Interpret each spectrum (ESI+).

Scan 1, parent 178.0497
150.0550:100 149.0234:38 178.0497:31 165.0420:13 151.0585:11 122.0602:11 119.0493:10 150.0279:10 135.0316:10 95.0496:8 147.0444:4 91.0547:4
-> Composition C9H8NO3+; not identified further. Retention 4.4 min.
Fragment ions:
  m/z 178.0497 C9H8NO3+ precursor
  m/z 165.0420 C8H7NO3+•
  m/z 150.0550 C8H8NO2+ (CO lost)
  m/z 149.0234 C8H5O3+ (CH3N lost)
  m/z 122.0602 C7H8NO+ (C2O2 lost)
  m/z 119.0493 C8H7O+ (CHNO2 lost)
  m/z 95.0496 C6H7O+ (C3HNO2 lost)

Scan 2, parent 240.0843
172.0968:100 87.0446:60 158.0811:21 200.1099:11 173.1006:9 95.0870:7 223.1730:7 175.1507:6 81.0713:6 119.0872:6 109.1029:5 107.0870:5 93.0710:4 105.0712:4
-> C9H15NNaO5+; most likely C9H15NO5 as [M+Na]+. No structure assigned. Likely class: Carboxylic acids and derivatives. This ion alone may not settle the call. Retention 4.4 min.
Fragment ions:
  m/z 172.0968 C8H14NO3+ (CHNaO2 lost)
  m/z 158.0811 C7H12NO3+ (C2H3NaO2 lost)
  m/z 93.0710 C7H9+
  m/z 87.0446 C4H7O2+

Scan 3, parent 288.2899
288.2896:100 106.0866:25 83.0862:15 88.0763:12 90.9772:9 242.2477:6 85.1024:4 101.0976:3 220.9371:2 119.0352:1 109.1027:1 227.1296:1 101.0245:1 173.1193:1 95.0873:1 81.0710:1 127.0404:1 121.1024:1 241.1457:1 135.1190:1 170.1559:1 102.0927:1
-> Composition C17H38NO2+; not identified further. Retention 4.5 min.
Fragment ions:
  m/z 288.2896 C17H38NO2+ precursor
  m/z 242.2477 C15H32NO+ (C2H6O lost)
  m/z 83.0862 C6H11+
  m/z 81.0710 C6H9+

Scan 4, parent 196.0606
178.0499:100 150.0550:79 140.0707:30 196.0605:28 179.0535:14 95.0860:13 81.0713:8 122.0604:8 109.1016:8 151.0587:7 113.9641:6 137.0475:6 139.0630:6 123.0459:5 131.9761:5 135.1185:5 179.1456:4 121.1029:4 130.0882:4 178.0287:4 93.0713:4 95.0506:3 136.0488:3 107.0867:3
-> C9H10NO4+; most likely C9H9NO4 as [M+H]+. No structure assigned. Retention 4.4 min.
Fragment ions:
  m/z 196.0605 C9H10NO4+ precursor
  m/z 178.0499 C9H8NO3+ (H2O lost)
  m/z 150.0550 C8H8NO2+ (CH2O2 lost)
  m/z 140.0707 C7H10NO2+ (C2O2 lost)
  m/z 122.0604 C7H8NO+ (C2H2O3 lost)
Structure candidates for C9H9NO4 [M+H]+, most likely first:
  42% 2-Hydroxy-7-methoxy-2H-1,4-benzoxazin-3(4H)-one, COc1ccc2c(c1)OC(O)C(=O)N2
  58% not listed

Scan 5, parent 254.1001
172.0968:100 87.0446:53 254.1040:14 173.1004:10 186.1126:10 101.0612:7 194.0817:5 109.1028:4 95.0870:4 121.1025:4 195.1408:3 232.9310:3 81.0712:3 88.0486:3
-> C10H17NNaO5+; most likely C10H17NO5 as [M+Na]+. No structure assigned. This ion alone may not settle the call. Retention 4.5 min.
Fragment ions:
  m/z 194.0817 C10H12NO3+ (H5NaO2 lost)
  m/z 186.1126 C9H16NO3+ (CHNaO2 lost)
  m/z 172.0968 C8H14NO3+ (C2H3NaO2 lost)
  m/z 87.0446 C4H7O2+

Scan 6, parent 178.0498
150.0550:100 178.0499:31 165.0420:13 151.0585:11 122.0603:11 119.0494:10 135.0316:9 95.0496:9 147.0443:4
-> Composition C9H8NO3+; not identified further. Retention 4.5 min.
Fragment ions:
  m/z 178.0499 C9H8NO3+ precursor
  m/z 165.0420 C8H7NO3+•
  m/z 150.0550 C8H8NO2+ (CO lost)
  m/z 122.0603 C7H8NO+ (C2O2 lost)
  m/z 119.0494 C8H7O+ (CHNO2 lost)
  m/z 95.0496 C6H7O+ (C3HNO2 lost)

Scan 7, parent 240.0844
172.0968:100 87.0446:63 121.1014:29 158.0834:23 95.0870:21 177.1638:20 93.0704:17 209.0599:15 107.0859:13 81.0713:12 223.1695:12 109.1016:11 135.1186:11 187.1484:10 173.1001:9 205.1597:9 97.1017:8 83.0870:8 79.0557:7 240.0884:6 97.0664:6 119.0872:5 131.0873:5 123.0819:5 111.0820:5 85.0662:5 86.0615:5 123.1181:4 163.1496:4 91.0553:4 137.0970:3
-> C9H15NNaO5+; most likely C9H15NO5 as [M+Na]+. No structure assigned. This ion alone may not settle the call. Retention 4.6 min.
Fragment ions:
  m/z 172.0968 C8H14NO3+ (CHNaO2 lost)
  m/z 109.1016 C8H13+
  m/z 107.0859 C8H11+
  m/z 97.1017 C7H13+
  m/z 93.0704 C7H9+
  m/z 87.0446 C4H7O2+

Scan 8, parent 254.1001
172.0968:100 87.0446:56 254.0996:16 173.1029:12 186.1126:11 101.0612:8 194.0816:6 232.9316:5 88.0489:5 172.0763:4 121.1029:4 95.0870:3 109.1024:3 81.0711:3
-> C10H17NNaO5+; most likely C10H17NO5 as [M+Na]+. No structure assigned. Likely class: Carboxylic acids and derivatives. This ion alone may not settle the call. Retention 4.4 min.
Fragment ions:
  m/z 254.0996 C10H17NNaO5+ precursor
  m/z 194.0816 C10H12NO3+ (H5NaO2 lost)
  m/z 186.1126 C9H16NO3+ (CHNaO2 lost)
  m/z 172.0968 C8H14NO3+ (C2H3NaO2 lost)
  m/z 87.0446 C4H7O2+

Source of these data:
Organism or sample type: Zea mays
Mass spectrometer: Q-Exactive
Sample: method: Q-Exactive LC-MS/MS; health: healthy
Title: 3D-Maize I
